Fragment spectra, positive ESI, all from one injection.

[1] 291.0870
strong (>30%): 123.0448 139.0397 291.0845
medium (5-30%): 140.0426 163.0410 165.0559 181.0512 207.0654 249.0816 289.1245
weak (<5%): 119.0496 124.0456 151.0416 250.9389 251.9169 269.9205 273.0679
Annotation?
[M+H]+ of C15H14O6. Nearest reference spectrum epicatechin, Oc1cc(O)c2c(c1)OC(c1ccc(O)c(O)c1)C(O)C2; the fit is partial, so an isomer is as likely. Could also be 3`,4,4`,5,7-Pentahydroxyflavan (Oc1cc(O)c2c(c1)OC(c1ccc(O)c(O)c1)CC2O). RT = 2.1 min.
Peak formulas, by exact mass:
119.0496 = C8H7O+
123.0448 = C7H7O2+
139.0397 = C7H7O3+
163.0410 = C9H7O3+
165.0559 = C9H9O3+
181.0512 = C9H9O4+
207.0654 = C11H11O4+
291.0845 = C15H15O6+ precursor

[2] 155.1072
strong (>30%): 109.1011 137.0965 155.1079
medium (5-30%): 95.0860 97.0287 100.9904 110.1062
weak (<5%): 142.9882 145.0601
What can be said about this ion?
Ion C9H15O2+, likely [M+H]+ of C9H14O2; structure open. (p = 0.93). RT = 4.3 min.
Possible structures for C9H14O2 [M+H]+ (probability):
0.43 2-nonen-4-olide, CCCCCC1C=CC(=O)O1
0.05 2-butan-2-yl-2,3-dihydropyran-6-one, CCC(C)C1CC=CC(=O)O1
0.03 2-butyl-3-methyl-2H-furan-5-one, CCCCC1OC(=O)C=C1C
0.49 not listed
Peak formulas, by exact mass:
95.0860 = C7H11+
97.0287 = C5H5O2+
109.1011 = C8H13+
137.0965 = C9H13O+
155.1079 = C9H15O2+ precursor

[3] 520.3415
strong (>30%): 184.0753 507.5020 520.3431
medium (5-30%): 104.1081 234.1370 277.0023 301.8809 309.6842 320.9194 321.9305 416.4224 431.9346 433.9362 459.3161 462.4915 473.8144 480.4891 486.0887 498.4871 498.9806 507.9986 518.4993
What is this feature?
lysophosphatidylcholine; LPC 18:2; C26H50NO7P; [M+H]+. RT = 5.7 min.
Peak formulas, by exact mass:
104.1081 = C5H14NO+
520.3431 = C26H51NO7P+ precursor

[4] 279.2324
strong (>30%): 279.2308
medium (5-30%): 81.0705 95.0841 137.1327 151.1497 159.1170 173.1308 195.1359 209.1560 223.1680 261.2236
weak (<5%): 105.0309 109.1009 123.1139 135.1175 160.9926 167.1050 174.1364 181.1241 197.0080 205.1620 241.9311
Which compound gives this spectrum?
Ion formula C18H31O2+; adduct and structure open. (p = 0.99). RT = 5.9 min.
Peak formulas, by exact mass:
81.0705 = C6H9+
95.0841 = C7H11+
109.1009 = C8H13+
135.1175 = C10H15+
137.1327 = C10H17+
151.1497 = C11H19+
167.1050 = C10H15O2+
181.1241 = C11H17O2+
195.1359 = C12H19O2+
209.1560 = C13H21O2+
223.1680 = C14H23O2+
261.2236 = C18H29O+
279.2308 = C18H31O2+ precursor

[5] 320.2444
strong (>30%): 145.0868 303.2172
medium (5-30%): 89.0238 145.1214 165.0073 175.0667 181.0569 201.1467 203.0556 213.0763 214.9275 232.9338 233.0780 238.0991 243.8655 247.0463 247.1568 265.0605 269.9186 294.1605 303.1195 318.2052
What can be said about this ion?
Ion formula C16H34NO5+; adduct and structure open. This ion alone may not settle the call. (p = 0.91). RT = 6.7 min.
Peak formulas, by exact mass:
89.0238 = C3H5O3+
145.0868 = C7H13O3+
145.1214 = C8H17O2+
201.1467 = C11H21O3+
247.1568 = C12H23O5+
303.2172 = C16H31O5+

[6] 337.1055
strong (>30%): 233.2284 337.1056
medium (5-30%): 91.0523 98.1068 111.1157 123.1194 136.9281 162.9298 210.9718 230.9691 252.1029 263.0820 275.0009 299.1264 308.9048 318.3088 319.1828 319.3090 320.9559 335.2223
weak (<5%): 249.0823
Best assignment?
Not annotated. RT = 7.4 min

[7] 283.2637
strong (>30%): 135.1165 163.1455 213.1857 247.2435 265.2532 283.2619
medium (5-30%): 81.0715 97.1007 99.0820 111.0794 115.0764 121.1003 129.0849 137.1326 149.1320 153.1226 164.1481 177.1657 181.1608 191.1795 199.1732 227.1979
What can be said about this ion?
Ion formula C18H35O2+; adduct and structure open. (p = 0.99). RT = 7.7 min.
Peak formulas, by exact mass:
81.0715 = C6H9+
97.1007 = C7H13+
99.0820 = C6H11O+
111.0794 = C7H11O+
115.0764 = C6H11O2+
121.1003 = C9H13+
135.1165 = C10H15+
137.1326 = C10H17+
149.1320 = C11H17+
181.1608 = C12H21O+
213.1857 = C13H25O2+
247.2435 = C18H31+
265.2532 = C18H33O+
283.2619 = C18H35O2+ precursor

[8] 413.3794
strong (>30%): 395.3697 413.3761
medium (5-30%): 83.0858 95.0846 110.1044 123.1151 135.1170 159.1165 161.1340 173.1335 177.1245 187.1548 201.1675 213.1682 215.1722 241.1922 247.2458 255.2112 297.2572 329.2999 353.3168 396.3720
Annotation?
Ion formula C29H49O+; adduct and structure open. Likely class: Steroids and steroid derivatives. (p = 0.99). RT = 8.4 min.
Peak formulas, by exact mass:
83.0858 = C6H11+
95.0846 = C7H11+
123.1151 = C9H15+
135.1170 = C10H15+
159.1165 = C12H15+
161.1340 = C12H17+
173.1335 = C13H17+
255.2112 = C19H27+
297.2572 = C22H33+
353.3168 = C26H41+
395.3697 = C29H47+
413.3761 = C29H49O+ precursor

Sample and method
Mass spectrometer: maXis
This injection: method: C18 reverse phase, ESI positive, maXis; run type: blank
Study: Shiseido skin samples
Accession: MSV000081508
